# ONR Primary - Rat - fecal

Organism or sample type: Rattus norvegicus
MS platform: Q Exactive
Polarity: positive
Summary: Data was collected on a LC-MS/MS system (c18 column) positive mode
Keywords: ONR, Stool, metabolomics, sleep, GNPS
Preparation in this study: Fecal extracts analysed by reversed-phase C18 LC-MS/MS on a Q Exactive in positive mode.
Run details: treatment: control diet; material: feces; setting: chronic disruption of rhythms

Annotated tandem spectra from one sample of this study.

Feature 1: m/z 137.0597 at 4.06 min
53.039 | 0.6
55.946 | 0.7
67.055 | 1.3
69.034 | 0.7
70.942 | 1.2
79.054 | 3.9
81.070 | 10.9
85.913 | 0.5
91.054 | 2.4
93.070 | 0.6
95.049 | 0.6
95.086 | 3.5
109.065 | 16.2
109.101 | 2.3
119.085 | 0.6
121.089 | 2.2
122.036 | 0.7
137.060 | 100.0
The ion is C8H9O2+.
Annotated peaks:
  137.060 C8H9O2+ precursor
  109.065 C7H9O+
  91.054 C7H7+
  81.070 C6H9+
  79.054 C6H7+
  69.034 C4H5O+
  67.055 C5H7+

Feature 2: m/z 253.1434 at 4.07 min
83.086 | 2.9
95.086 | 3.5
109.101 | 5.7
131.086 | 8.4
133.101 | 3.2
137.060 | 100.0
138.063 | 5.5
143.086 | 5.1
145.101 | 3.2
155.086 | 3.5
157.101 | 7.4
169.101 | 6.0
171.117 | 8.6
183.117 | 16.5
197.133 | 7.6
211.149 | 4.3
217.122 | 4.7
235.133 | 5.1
C14H21O4+; most likely C14H20O4 as [M+H]+. No structure assigned.
Annotated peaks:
  235.133 C14H19O3+
  217.122 C14H17O2+
  171.117 C13H15+
  169.101 C13H13+
  157.101 C12H13+
  143.086 C11H11+
  137.060 C8H9O2+
  131.086 C10H11+
  109.101 C8H13+
Ranked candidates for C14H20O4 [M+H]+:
  7-(3-hydroxy-5-methoxyphenyl)heptanoic acid, COc1cc(O)cc(CCCCCCC(=O)O)c1 0.07
  COc1cc(CCCCCCC(=O)O)ccc1O (in silico) 0.06
  something else 0.87

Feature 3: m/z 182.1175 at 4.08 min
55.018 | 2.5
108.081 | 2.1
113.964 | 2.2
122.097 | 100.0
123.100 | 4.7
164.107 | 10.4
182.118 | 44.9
The ion is C10H16NO2+.
Annotated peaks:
  182.118 C10H16NO2+ precursor
  164.107 C10H14NO+
  122.097 C8H12N+

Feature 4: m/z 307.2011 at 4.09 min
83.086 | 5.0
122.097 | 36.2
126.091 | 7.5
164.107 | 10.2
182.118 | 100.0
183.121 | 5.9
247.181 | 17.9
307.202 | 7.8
Tentative composition C17H27N2O3+.
Annotated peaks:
  307.202 C17H27N2O3+ precursor
  247.181 C15H23N2O+
  182.118 C10H16NO2+
  164.107 C10H14NO+
  126.091 C7H12NO+
  122.097 C8H12N+
  83.086 C6H11+

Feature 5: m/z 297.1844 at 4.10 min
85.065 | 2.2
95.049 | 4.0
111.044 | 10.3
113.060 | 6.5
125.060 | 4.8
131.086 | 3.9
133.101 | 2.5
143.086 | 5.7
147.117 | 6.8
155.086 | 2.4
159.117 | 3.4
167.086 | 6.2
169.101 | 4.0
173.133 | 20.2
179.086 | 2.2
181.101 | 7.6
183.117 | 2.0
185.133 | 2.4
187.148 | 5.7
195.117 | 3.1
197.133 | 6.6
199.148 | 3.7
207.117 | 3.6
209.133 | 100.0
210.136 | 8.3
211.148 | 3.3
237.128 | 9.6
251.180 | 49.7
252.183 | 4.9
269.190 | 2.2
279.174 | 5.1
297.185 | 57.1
C20H25O2+; most likely C20H24O2 as [M+H]+. No structure assigned.
Annotated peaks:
  297.185 C20H25O2+ precursor
  279.174 C20H23O+
  251.180 C19H23+
  237.128 C17H17O+
  209.133 C16H17+
  197.133 C15H17+
  187.148 C14H19+
  181.101 C14H13+
  173.133 C13H17+
  169.101 C13H13+
  167.086 C13H11+
  147.117 C11H15+
  143.086 C11H11+
  125.060 C7H9O2+
  113.060 C6H9O2+
  111.044 C6H7O2+
  95.049 C6H7O+
Ranked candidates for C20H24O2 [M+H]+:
  CC(C)c1ccc2c(c1)CCC1C3=C(CCC21C)C(=O)OC3 0.44
  something else 0.56

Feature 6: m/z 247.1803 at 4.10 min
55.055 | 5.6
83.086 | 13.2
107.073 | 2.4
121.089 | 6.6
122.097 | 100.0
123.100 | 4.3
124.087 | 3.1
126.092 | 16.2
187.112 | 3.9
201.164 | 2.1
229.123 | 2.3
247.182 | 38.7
The ion is C15H23N2O+.
Annotated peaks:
  247.182 C15H23N2O+ precursor
  126.092 C7H12NO+
  122.097 C8H12N+
  83.086 C6H11+
  55.055 C4H7+

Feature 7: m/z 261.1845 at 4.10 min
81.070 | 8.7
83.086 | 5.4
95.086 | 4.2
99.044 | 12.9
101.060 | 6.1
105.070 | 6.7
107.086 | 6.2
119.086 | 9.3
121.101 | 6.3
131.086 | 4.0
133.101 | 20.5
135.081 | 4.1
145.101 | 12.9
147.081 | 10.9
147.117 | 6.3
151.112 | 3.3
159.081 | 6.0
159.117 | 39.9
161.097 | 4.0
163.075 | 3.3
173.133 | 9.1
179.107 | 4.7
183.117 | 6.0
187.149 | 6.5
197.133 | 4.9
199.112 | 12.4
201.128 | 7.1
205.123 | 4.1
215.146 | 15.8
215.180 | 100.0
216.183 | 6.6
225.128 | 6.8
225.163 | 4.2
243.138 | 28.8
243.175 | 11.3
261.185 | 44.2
C17H25O2+; most likely C17H24O2 as [M+H]+. No structure assigned.
Annotated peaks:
  261.185 C17H25O2+ precursor
  243.175 C17H23O+
  225.163 C17H21+
  215.180 C16H23+
  205.123 C13H17O2+
  201.128 C14H17O+
  199.112 C14H15O+
  197.133 C15H17+
  187.149 C14H19+
  183.117 C14H15+
  179.107 C11H15O2+
  173.133 C13H17+
  161.097 C11H13O+
  159.117 C12H15+
  159.081 C11H11O+
  147.117 C11H15+
  147.081 C10H11O+
  145.101 C11H13+
  135.081 C9H11O+
  133.101 C10H13+
  121.101 C9H13+
  119.086 C9H11+
  107.086 C8H11+
  105.070 C8H9+
  101.060 C5H9O2+
  99.044 C5H7O2+
  95.086 C7H11+
  83.086 C6H11+
  81.070 C6H9+

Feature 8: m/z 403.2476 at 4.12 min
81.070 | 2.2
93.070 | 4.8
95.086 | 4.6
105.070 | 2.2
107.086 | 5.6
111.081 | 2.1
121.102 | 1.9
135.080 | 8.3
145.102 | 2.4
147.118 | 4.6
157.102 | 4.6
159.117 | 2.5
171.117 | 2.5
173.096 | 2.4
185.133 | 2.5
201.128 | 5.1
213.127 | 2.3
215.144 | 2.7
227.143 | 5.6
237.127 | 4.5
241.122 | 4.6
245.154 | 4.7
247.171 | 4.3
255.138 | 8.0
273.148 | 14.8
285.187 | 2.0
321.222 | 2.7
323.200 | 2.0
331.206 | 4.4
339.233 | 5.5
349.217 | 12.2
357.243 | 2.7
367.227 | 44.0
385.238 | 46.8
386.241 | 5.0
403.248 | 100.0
The ion is C24H35O5+.
Annotated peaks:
  403.248 C24H35O5+ precursor
  385.238 C24H33O4+
  367.227 C24H31O3+
  357.243 C23H33O3+
  349.217 C24H29O2+
  339.233 C23H31O2+
  331.206 C24H27O+
  323.200 C22H27O2+
  321.222 C23H29O+
  285.187 C19H25O2+
  273.148 C17H21O3+
  255.138 C17H19O2+
  247.171 C16H23O2+
  245.154 C16H21O2+
  241.122 C16H17O2+
  227.143 C16H19O+
  215.144 C15H19O+
  213.127 C15H17O+
  201.128 C14H17O+
  185.133 C14H17+
  173.096 C12H13O+
  171.117 C13H15+
  159.117 C12H15+
  157.102 C12H13+
  147.118 C11H15+
  145.102 C11H13+
  135.080 C9H11O+
  121.102 C9H13+
  111.081 C7H11O+
  107.086 C8H11+
  105.070 C8H9+
  95.086 C7H11+
  93.070 C7H9+
  81.070 C6H9+

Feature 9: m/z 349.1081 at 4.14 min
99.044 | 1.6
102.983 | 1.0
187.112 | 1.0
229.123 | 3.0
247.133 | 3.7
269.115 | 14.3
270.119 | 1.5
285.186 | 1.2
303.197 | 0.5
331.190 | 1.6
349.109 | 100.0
C16H22NaO5S+; most likely C16H22O5S as [M+Na]+. No structure assigned.
Annotated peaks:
  349.109 C16H22NaO5S+ precursor
  269.115 C15H18NaO3+
  247.133 C15H19O3+
  187.112 C13H15O+
  102.983 CH4NaO2S+
  99.044 C5H7O2+

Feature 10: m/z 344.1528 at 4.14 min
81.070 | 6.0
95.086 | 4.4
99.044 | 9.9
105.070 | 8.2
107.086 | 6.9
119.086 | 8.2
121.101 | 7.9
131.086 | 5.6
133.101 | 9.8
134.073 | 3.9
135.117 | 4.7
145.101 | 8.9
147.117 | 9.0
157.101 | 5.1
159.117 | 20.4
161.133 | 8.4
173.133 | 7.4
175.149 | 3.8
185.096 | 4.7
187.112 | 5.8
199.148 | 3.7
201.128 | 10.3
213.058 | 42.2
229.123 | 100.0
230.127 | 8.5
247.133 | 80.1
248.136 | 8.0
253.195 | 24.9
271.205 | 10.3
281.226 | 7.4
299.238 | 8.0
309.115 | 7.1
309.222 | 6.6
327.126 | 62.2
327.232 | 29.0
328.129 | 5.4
C16H26NO5S+; most likely C16H22O5S as [M+NH4]+. No structure assigned.
Annotated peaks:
  327.126 C16H23O5S+
  309.115 C16H21O4S+
  247.133 C15H19O3+
  229.123 C15H17O2+
  213.058 C10H13O3S+
  201.128 C14H17O+
  187.112 C13H15O+
  185.096 C13H13O+
  173.133 C13H17+
  161.133 C12H17+
  159.117 C12H15+
  157.101 C12H13+
  147.117 C11H15+
  145.101 C11H13+
  135.117 C10H15+
  133.101 C10H13+
  131.086 C10H11+
  121.101 C9H13+
  119.086 C9H11+
  107.086 C8H11+
  105.070 C8H9+
  99.044 C5H7O2+
  95.086 C7H11+
  81.070 C6H9+

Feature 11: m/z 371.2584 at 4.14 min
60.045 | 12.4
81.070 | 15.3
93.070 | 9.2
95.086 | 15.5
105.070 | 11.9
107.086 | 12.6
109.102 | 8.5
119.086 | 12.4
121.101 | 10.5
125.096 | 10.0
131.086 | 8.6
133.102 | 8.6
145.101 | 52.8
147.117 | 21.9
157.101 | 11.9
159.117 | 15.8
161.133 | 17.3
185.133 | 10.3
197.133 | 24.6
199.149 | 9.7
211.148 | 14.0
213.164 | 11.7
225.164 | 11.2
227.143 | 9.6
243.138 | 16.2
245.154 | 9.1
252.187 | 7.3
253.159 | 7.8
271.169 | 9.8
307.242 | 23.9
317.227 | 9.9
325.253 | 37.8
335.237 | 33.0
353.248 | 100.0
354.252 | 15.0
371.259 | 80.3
The ion is C24H35O3+.
Annotated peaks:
  371.259 C24H35O3+ precursor
  353.248 C24H33O2+
  335.237 C24H31O+
  325.253 C23H33O+
  317.227 C24H29+
  307.242 C23H31+
  271.169 C18H23O2+
  253.159 C18H21O+
  245.154 C16H21O2+
  243.138 C16H19O2+
  227.143 C16H19O+
  225.164 C17H21+
  213.164 C16H21+
  211.148 C16H19+
  199.149 C15H19+
  197.133 C15H17+
  185.133 C14H17+
  161.133 C12H17+
  159.117 C12H15+
  157.101 C12H13+
  147.117 C11H15+
  145.101 C11H13+
  133.102 C10H13+
  131.086 C10H11+
  125.096 C8H13O+
  121.101 C9H13+
  119.086 C9H11+
  109.102 C8H13+
  107.086 C8H11+
  105.070 C8H9+
  95.086 C7H11+
  93.070 C7H9+
  81.070 C6H9+

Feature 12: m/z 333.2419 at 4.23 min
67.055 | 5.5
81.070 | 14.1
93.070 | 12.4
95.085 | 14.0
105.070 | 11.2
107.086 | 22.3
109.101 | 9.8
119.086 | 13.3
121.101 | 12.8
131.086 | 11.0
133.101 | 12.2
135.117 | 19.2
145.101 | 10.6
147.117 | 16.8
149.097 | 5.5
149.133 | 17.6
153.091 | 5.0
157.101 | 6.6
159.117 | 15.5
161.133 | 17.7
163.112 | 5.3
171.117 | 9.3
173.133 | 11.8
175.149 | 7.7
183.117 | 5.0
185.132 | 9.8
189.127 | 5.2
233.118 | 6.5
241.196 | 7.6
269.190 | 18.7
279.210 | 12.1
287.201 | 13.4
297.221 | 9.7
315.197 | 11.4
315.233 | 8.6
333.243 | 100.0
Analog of FA 20:5 ethyl ester; mass difference +1.9793, +O -CH2. That gives C21H32O3 ([M+H]+). Treat the relationship as a lead only.
Annotated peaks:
  333.243 C21H33O3+ precursor
  287.201 C19H27O2+
  269.190 C19H25O+
  189.127 C13H17O+
  185.132 C14H17+
  183.117 C14H15+
  175.149 C13H19+
  173.133 C13H17+
  171.117 C13H15+
  163.112 C11H15O+
  161.133 C12H17+
  159.117 C12H15+
  157.101 C12H13+
  149.133 C11H17+
  149.097 C10H13O+
  147.117 C11H15+
  145.101 C11H13+
  135.117 C10H15+
  133.101 C10H13+
  131.086 C10H11+
  121.101 C9H13+
  119.086 C9H11+
  109.101 C8H13+
  107.086 C8H11+
  105.070 C8H9+
  95.085 C7H11+
  93.070 C7H9+
  81.070 C6H9+
  67.055 C5H7+

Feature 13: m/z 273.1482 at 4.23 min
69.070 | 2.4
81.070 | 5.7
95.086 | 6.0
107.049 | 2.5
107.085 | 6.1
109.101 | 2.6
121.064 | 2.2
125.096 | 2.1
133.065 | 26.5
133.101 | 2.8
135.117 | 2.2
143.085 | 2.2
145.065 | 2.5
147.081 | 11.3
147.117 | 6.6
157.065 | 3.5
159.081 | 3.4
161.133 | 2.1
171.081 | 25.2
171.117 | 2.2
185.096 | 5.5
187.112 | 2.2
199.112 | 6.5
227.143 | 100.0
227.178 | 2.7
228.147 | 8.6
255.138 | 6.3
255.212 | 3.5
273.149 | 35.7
The ion is C17H21O3+.
Annotated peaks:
  273.149 C17H21O3+ precursor
  255.138 C17H19O2+
  227.143 C16H19O+
  199.112 C14H15O+
  185.096 C13H13O+
  171.081 C12H11O+
  147.117 C11H15+
  147.081 C10H11O+
  133.065 C9H9O+
  107.085 C8H11+
  95.086 C7H11+
  81.070 C6H9+

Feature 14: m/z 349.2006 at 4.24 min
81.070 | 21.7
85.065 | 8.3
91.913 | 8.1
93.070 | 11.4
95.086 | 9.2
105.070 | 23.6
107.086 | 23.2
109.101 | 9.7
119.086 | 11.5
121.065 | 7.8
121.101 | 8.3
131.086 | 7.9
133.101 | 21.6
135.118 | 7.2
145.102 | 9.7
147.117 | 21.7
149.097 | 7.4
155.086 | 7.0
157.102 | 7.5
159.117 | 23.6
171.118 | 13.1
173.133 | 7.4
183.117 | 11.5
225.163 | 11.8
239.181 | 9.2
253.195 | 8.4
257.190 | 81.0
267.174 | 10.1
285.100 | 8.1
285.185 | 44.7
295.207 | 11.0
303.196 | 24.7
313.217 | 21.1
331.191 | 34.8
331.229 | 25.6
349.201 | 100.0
The ion is C20H29O5+.
Annotated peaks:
  349.201 C20H29O5+ precursor
  331.191 C20H27O4+
  303.196 C19H27O3+
  285.185 C19H25O2+
  267.174 C19H23O+
  257.190 C18H25O+
  253.195 C19H25+
  239.181 C18H23+
  225.163 C17H21+
  183.117 C14H15+
  173.133 C13H17+
  171.118 C13H15+
  159.117 C12H15+
  157.102 C12H13+
  155.086 C12H11+
  149.097 C10H13O+
  147.117 C11H15+
  145.102 C11H13+
  135.118 C10H15+
  133.101 C10H13+
  131.086 C10H11+
  121.101 C9H13+
  121.065 C8H9O+
  119.086 C9H11+
  109.101 C8H13+
  107.086 C8H11+
  105.070 C8H9+
  95.086 C7H11+
  93.070 C7H9+
  85.065 C5H9O+
  81.070 C6H9+

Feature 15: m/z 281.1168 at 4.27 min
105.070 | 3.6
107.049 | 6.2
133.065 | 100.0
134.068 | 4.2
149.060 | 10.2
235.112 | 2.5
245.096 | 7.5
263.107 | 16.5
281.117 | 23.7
The ion is C18H17O3+. Class: Furanoid lignans.
Annotated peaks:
  281.117 C18H17O3+ precursor
  263.107 C18H15O2+
  245.096 C18H13O+
  149.060 C9H9O2+
  133.065 C9H9O+
  107.049 C7H7O+
Ranked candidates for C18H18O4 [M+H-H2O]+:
  Enterolactone, O=C1OCC(Cc2cccc(O)c2)C1Cc1cccc(O)c1 0.30
  something else 0.70

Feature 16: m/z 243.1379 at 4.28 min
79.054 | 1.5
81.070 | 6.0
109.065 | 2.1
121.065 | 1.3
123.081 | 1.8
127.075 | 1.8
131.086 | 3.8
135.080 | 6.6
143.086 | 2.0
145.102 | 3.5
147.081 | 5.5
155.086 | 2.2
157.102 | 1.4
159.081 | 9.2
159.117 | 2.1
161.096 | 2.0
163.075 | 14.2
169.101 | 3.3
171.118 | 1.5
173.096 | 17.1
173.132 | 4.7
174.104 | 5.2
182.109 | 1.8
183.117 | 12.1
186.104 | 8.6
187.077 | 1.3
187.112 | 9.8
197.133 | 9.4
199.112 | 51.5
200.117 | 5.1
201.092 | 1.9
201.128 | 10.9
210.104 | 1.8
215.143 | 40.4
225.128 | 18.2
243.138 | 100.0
The ion is C16H19O2+.
Annotated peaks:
  243.138 C16H19O2+ precursor
  225.128 C16H17O+
  215.143 C15H19O+
  201.128 C14H17O+
  199.112 C14H15O+
  197.133 C15H17+
  187.112 C13H15O+
  186.104 C13H14O+•
  183.117 C14H15+
  174.104 C12H14O+•
  173.132 C13H17+
  173.096 C12H13O+
  169.101 C13H13+
  163.075 C10H11O2+
  159.117 C12H15+
  159.081 C11H11O+
  155.086 C12H11+
  147.081 C10H11O+
  145.102 C11H13+
  135.080 C9H11O+
  131.086 C10H11+
  109.065 C7H9O+
  81.070 C6H9+

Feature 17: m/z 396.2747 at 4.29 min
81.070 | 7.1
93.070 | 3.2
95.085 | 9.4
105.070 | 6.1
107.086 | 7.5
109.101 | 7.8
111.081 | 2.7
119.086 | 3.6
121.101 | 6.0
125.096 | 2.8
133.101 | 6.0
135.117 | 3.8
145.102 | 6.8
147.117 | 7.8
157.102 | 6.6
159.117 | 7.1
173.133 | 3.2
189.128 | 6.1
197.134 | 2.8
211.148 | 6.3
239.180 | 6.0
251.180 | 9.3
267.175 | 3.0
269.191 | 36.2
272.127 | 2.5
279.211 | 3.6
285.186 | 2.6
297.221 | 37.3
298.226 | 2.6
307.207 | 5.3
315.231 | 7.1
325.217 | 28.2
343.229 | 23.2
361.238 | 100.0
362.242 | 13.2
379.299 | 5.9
C22H38NO5+; most likely C22H34O5 as [M+NH4]+. No structure assigned. Class: Steroids and steroid derivatives.
Annotated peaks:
  361.238 C22H33O4+
  343.229 C22H31O3+
  325.217 C22H29O2+
  315.231 C21H31O2+
  307.207 C22H27O+
  297.221 C21H29O+
  269.191 C19H25O+
  251.180 C19H23+
  211.148 C16H19+
  189.128 C13H17O+
  159.117 C12H15+
  157.102 C12H13+
  147.117 C11H15+
  145.102 C11H13+
  133.101 C10H13+
  121.101 C9H13+
  109.101 C8H13+
  107.086 C8H11+
  105.070 C8H9+
  95.085 C7H11+
  81.070 C6H9+

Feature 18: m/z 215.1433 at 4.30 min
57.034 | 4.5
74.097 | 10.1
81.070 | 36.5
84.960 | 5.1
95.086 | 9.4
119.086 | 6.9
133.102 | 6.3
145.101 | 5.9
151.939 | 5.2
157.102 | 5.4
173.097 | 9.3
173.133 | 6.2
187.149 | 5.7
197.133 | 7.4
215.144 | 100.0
The ion is C15H19O+.
Annotated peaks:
  215.144 C15H19O+ precursor
  197.133 C15H17+
  187.149 C14H19+
  173.133 C13H17+
  173.097 C12H13O+
  157.102 C12H13+
  145.101 C11H13+
  133.102 C10H13+
  119.086 C9H11+
  95.086 C7H11+
  81.070 C6H9+
  57.034 C3H5O+
